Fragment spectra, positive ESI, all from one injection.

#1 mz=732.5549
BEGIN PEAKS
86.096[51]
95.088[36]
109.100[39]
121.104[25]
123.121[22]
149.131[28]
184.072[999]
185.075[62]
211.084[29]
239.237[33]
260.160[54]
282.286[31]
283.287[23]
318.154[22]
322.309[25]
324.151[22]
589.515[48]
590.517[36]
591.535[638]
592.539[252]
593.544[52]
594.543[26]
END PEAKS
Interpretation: The ion is C40H79NO8P+. Class: Glycerophospholipids. RT = 526 s.
Fragment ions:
  591.535 = C38H71O4+
  589.515 = C38H69O4+
  184.072 = C5H15NO4P+
  86.096 = C5H12N+

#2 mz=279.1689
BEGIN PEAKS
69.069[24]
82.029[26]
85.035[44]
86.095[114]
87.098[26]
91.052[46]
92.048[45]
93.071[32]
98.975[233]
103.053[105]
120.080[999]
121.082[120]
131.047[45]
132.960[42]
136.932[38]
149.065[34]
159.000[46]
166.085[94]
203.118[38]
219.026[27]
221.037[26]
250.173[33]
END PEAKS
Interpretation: C15H23N2O3+; most likely C15H22N2O3 as [M+H]+. No structure assigned. Class: Carboxylic acids and derivatives. RT = 187 s.
Fragment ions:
  166.085 = C9H12NO2+
  120.080 = C8H10N+
  103.053 = C8H7+
  92.048 = C6H6N+
  86.095 = C5H12N+

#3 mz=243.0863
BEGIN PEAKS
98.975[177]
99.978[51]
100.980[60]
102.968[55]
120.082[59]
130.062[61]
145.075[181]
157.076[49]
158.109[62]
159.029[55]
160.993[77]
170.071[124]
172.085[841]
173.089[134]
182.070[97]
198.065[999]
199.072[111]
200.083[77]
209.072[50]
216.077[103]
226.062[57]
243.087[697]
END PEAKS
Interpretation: Formula C12H10N4O2, ion [M+H]+. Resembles lumichrome (Cc1cc2nc3nc(O)nc(O)c3nc2cc1C) but not peak for peak; possibly an isomer. Class: Organoheterocyclic compounds > Pteridines and derivatives. RT = 200 s.
Fragment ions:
  243.087 = C12H11N4O2+ precursor
  226.062 = C12H8N3O2+ loss of NH3
  216.077 = C11H10N3O2+ loss of HCN
  198.065 = C11H8N3O+ loss of CH3NO
  182.070 = C11H8N3+ loss of CH3NO2
  172.085 = C10H10N3+ loss of C2HNO2
  170.071 = C10H8N3+ loss of C2H3NO2
  145.075 = C9H9N2+ loss of C3H2N2O2

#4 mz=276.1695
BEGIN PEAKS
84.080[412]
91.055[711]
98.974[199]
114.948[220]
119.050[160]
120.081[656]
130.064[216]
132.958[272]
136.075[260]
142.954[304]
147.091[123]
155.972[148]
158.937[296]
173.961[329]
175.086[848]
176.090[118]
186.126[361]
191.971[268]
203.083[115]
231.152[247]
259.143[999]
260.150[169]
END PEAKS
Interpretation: C15H22N3O2+; most likely C15H21N3O2 as [M+H]+. No structure assigned. Class: Carboxylic acids and derivatives. RT = 45 s.
Fragment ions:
  260.150 = C15H20N2O2+•
  259.143 = C15H19N2O2+ loss of NH3
  186.126 = C13H16N+ loss of C2H6N2O2
  175.086 = C10H11N2O+
  147.091 = C9H11N2+
  136.075 = C8H10NO+
  130.064 = C9H8N+
  120.081 = C8H10N+
  119.050 = C8H7O+
  91.055 = C7H7+
  84.080 = C5H10N+
Structure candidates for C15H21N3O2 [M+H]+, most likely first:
  0.26 3-(4-aminobutyl)-6-benzylpiperazine-2,5-dione, NCCCCC1NC(=O)C(Cc2ccccc2)NC1=O
  0.03 CC(C)(N)CC1NC(=O)C(Cc2ccccc2)NC1=O (in silico)
  0.71 other

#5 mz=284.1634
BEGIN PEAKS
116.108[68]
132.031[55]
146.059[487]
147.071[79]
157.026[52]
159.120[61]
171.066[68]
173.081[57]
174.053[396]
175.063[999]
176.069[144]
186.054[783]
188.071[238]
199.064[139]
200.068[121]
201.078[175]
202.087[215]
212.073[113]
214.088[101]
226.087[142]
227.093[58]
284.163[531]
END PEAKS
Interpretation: C18H22NO2+ fits the precursor and fragments; [M+H]+ of C18H21NO2. Structure not assigned. RT = 607 s.
Fragment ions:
  284.163 = C18H22NO2+ precursor
  226.087 = C14H12NO2+ loss of C4H10
  201.078 = C12H11NO2+•
  188.071 = C11H10NO2+ loss of C7H12
  186.054 = C11H8NO2+ loss of C7H14
  176.069 = C10H10NO2+
  175.063 = C10H9NO2+•
  174.053 = C10H8NO2+
  146.059 = C9H8NO+

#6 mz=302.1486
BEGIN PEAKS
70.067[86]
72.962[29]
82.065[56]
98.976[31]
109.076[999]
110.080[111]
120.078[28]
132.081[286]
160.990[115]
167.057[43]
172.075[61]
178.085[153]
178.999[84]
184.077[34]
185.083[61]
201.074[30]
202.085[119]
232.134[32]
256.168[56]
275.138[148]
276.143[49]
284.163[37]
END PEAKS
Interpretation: C16H20N3O3+; most likely C16H19N3O3 as [M+H]+. No structure assigned. Class: Carboxylic acids and derivatives. RT = 240 s.
Fragment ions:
  275.138 = C15H19N2O3+ loss of HCN
  202.085 = C12H12NO2+
  178.085 = C10H12NO2+
  172.075 = C11H10NO+
  132.081 = C9H10N+
  109.076 = C6H9N2+
  82.065 = C5H8N+
Structure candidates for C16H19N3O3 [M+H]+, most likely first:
  0.22 N#CCN1CCCC1C(=O)NC(Cc1ccccc1)C(=O)O (in silico)
  0.78 other

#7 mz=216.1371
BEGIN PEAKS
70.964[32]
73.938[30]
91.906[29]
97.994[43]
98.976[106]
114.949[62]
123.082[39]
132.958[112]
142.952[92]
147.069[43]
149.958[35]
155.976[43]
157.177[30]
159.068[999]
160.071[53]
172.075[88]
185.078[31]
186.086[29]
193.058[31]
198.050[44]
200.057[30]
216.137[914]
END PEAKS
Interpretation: C14H18NO+; most likely C14H17NO as [M+H]+. No structure assigned. Class: Quinolines and derivatives. RT = 251 s.
Fragment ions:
  216.137 = C14H18NO+ precursor
  172.075 = C11H10NO+ loss of C3H8
  159.068 = C10H9NO+•
Structure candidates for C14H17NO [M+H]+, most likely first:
  0.23 Pseudane V, CCCCCc1cc(=O)c2ccccc2[nH]1
  0.04 2-isopentylquinoline-4-one, CC(C)CCc1cc(=O)c2ccccc2[nH]1
  0.73 other

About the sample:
Species: Pseudomonas aeruginosa
Mass spectrometer: impact
Setting: static 24-well plate, 37 C
Strain: PAO1
Porcine gastric mucin % w/v: 1
Medium: Cordwell artificial sputum medium
Time: 72 h
Dataset: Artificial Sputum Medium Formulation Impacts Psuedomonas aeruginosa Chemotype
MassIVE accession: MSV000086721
